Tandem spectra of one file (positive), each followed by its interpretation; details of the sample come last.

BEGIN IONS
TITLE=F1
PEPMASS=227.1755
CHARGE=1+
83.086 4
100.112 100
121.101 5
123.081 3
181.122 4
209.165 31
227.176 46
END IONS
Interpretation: Composition C12H23N2O2+; not identified further. (p = 1.00). RT = 5.6 min.
Peak assignments: 227.176 C12H23N2O2+ (precursor); 209.165 C12H21N2O+; 121.101 C9H13+; 100.112 C6H14N+

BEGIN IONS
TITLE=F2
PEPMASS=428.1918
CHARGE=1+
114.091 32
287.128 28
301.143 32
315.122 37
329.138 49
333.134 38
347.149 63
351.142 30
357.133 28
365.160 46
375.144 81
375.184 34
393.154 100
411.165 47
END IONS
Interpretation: Composition C20H30NO9+; not identified further. (p = 1.00). RT = 5.5 min.
Peak assignments: 411.165 C20H27O9+; 393.154 C20H25O8+; 375.144 C20H23O7+; 365.160 C19H25O7+; 357.133 C20H21O6+; 347.149 C19H23O6+; 333.134 C18H21O6+; 329.138 C19H21O5+; 315.122 C18H19O5+; 301.143 C18H21O4+; 287.128 C17H19O4+

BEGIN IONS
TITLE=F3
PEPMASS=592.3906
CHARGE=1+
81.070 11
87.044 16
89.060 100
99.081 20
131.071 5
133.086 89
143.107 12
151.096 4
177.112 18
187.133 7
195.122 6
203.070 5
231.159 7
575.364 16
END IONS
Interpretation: C26H58NO13+; most likely C26H54O13 as [M+NH4]+. No structure assigned. Likely class: Organooxygen compounds. (p = 0.99). RT = 5.5 min.
Peak assignments: 575.364 C26H55O13+; 231.159 C12H23O4+; 203.070 C12H11O3+; 195.122 C8H19O5+; 187.133 C10H19O3+; 177.112 C8H17O4+; 151.096 C6H15O4+; 143.107 C8H15O2+; 133.086 C6H13O3+; 131.071 C6H11O3+; 99.081 C6H11O+; 89.060 C4H9O2+; 87.044 C4H7O2+; 81.070 C6H9+

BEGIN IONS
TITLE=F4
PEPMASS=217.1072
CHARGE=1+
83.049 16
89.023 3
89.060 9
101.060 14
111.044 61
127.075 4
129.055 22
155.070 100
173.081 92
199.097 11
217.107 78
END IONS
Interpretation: Composition C10H17O5+; not identified further. Possibly formed in the source. (p = 0.99). RT = 5.5 min.
Peak assignments: 217.107 C10H17O5+ (precursor); 199.097 C10H15O4+; 173.081 C8H13O4+; 155.070 C8H11O3+; 129.055 C6H9O3+; 127.075 C7H11O2+; 111.044 C6H7O2+; 101.060 C5H9O2+; 89.060 C4H9O2+; 83.049 C5H7O+

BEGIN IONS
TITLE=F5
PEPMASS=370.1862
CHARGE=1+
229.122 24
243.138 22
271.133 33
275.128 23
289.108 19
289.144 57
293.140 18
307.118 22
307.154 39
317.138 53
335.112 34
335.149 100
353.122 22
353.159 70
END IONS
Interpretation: C18H28NO7+; most likely C18H24O7 as [M+NH4]+. No structure assigned. (p = 0.99). RT = 5.5 min.
Peak assignments: 353.159 C18H25O7+; 335.149 C18H23O6+; 317.138 C18H21O5+; 307.154 C17H23O5+; 307.118 C16H19O6+; 289.144 C17H21O4+; 289.108 C16H17O5+; 275.128 C16H19O4+; 271.133 C17H19O3+; 243.138 C16H19O2+; 229.122 C15H17O2+

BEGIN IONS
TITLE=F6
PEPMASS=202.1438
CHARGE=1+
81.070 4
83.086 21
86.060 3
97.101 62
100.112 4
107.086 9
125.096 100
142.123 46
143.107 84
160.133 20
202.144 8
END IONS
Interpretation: C10H20NO3+; most likely C10H19NO3 as [M+H]+. No structure assigned. (p = 0.82). RT = 5.6 min.
Peak assignments: 202.144 C10H20NO3+ (precursor); 160.133 C8H18NO2+; 143.107 C8H15O2+; 142.123 C8H16NO+; 125.096 C8H13O+; 107.086 C8H11+; 97.101 C7H13+; 83.086 C6H11+

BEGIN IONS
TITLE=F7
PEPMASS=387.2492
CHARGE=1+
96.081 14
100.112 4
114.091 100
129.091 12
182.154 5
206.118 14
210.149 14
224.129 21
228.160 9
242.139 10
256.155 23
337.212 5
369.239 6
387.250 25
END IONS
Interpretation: C19H35N2O6+; most likely C19H34N2O6 as [M+H]+. No structure assigned. (p = 1.00). RT = 5.5 min.
Peak assignments: 387.250 C19H35N2O6+ (precursor); 369.239 C19H33N2O5+; 337.212 C18H29N2O4+; 256.155 C13H22NO4+; 242.139 C12H20NO4+; 228.160 C12H22NO3+; 224.129 C12H18NO3+; 210.149 C12H20NO2+; 206.118 C12H16NO2+; 182.154 C11H20NO+; 129.091 C7H13O2+; 114.091 C6H12NO+; 96.081 C6H10N+

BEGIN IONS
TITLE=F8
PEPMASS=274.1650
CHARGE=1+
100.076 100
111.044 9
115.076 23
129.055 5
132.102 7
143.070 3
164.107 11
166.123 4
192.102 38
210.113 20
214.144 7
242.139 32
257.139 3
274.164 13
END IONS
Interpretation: Composition C13H24NO5+; not identified further. Likely class: Fatty Acyls. (p = 1.00). RT = 5.5 min.
Peak assignments: 274.164 C13H24NO5+ (precursor); 242.139 C12H20NO4+; 214.144 C11H20NO3+; 210.113 C11H16NO3+; 192.102 C11H14NO2+; 164.107 C10H14NO+; 132.102 C6H14NO2+; 129.055 C6H9O3+; 115.076 C6H11O2+; 111.044 C6H7O2+; 100.076 C5H10NO+

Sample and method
Source given for the study: environmental samples
MS platform: Q Exactive
Material: reef water dissolved organic matter
Setting: coral reef
Study: Moorea2021 Diel PearlJam Recharge
Tags: Coral reefs, DOM
